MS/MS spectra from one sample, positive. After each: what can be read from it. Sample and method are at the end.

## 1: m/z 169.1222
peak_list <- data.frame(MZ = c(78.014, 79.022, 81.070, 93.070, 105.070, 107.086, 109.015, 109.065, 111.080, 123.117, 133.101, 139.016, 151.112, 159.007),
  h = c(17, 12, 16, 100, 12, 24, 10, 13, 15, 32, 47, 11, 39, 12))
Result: The ion is C10H17O2+. Estimated probability 1.00. Observed at 124 s.
Peak formulas, by exact mass: 81.070 C6H9+ (loss of C4H8O2); 93.070 C7H9+ (loss of C3H8O2); 105.070 C8H9+ (loss of C2H8O2); 107.086 C8H11+ (loss of C2H6O2); 109.065 C7H9O+ (loss of C3H8O); 111.080 C7H11O+ (loss of C3H6O); 123.117 C9H15+ (loss of CH2O2); 133.101 C10H13+ (loss of 2 H2O); 151.112 C10H15O+ (loss of H2O)

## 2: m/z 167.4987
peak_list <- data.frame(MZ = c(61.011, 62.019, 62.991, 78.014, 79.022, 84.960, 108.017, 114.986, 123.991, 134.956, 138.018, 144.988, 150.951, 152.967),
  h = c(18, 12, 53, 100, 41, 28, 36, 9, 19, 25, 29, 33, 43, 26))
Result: Not annotated. Observed at 125 s.

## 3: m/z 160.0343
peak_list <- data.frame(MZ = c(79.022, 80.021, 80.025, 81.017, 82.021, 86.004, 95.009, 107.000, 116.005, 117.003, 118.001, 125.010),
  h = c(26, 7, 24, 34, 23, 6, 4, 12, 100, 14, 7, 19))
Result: No confident match or formula. Observed at 129 s.

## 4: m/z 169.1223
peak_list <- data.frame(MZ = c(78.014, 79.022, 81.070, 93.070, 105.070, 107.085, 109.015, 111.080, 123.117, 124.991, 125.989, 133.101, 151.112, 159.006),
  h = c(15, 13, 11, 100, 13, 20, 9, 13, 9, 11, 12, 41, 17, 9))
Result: The ion is C10H17O2+. Estimated probability 1.00. Observed at 131 s.
Peak formulas, by exact mass: 81.070 C6H9+ (loss of C4H8O2); 93.070 C7H9+ (loss of C3H8O2); 105.070 C8H9+ (loss of C2H8O2); 107.085 C8H11+ (loss of C2H6O2); 111.080 C7H11O+ (loss of C3H6O); 123.117 C9H15+ (loss of CH2O2); 133.101 C10H13+ (loss of 2 H2O); 151.112 C10H15O+ (loss of H2O)

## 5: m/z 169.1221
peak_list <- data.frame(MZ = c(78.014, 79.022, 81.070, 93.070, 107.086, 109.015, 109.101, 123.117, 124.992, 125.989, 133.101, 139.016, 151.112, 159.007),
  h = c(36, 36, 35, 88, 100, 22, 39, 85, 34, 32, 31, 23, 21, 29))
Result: The ion is C10H17O2+. Estimated probability 1.00. Observed at 136 s.
Structure candidates for C10H16O2 [M+H]+, most likely first: Geranic acid, CC(C)=CCCC(C)=CC(=O)O: 22%; jasmolactone, CC=CCCC1CCCC(=O)O1: 11%; Iridomyrmecin, CC1CCC2C(C)C(=O)OCC12: 8%; 5-(4-methylpent-3-enyl)oxolan-2-one, CC(C)=CCCC1CCC(=O)O1: 5%; none of these: 54%
Peak formulas, by exact mass: 81.070 C6H9+ (loss of C4H8O2); 93.070 C7H9+ (loss of C3H8O2); 107.086 C8H11+ (loss of C2H6O2); 109.101 C8H13+ (loss of C2H4O2); 123.117 C9H15+ (loss of CH2O2); 133.101 C10H13+ (loss of 2 H2O); 151.112 C10H15O+ (loss of H2O)

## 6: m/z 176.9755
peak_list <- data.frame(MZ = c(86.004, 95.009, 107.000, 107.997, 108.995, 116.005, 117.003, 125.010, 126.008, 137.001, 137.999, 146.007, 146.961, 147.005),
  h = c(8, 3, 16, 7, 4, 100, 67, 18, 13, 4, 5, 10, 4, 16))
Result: Unknown. Observed at 138 s.

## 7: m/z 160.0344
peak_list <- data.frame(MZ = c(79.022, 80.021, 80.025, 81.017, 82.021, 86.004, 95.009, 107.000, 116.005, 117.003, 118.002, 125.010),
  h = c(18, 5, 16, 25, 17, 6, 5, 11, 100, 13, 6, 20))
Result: Unassigned. Observed at 139 s.

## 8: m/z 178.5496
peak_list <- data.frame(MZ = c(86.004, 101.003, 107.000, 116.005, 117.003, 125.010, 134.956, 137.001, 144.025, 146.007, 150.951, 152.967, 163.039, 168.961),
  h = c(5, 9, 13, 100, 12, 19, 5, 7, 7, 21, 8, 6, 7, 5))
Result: Unassigned. Observed at 143 s.

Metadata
Mass spectrometer: LTQ Orbitrap
Run details: run type: standard; method: pos ionization mode, LTQ Orbitrap; material: pure plant-derived natural compound
Title: MSMS-Chooser-[PF017796-01]
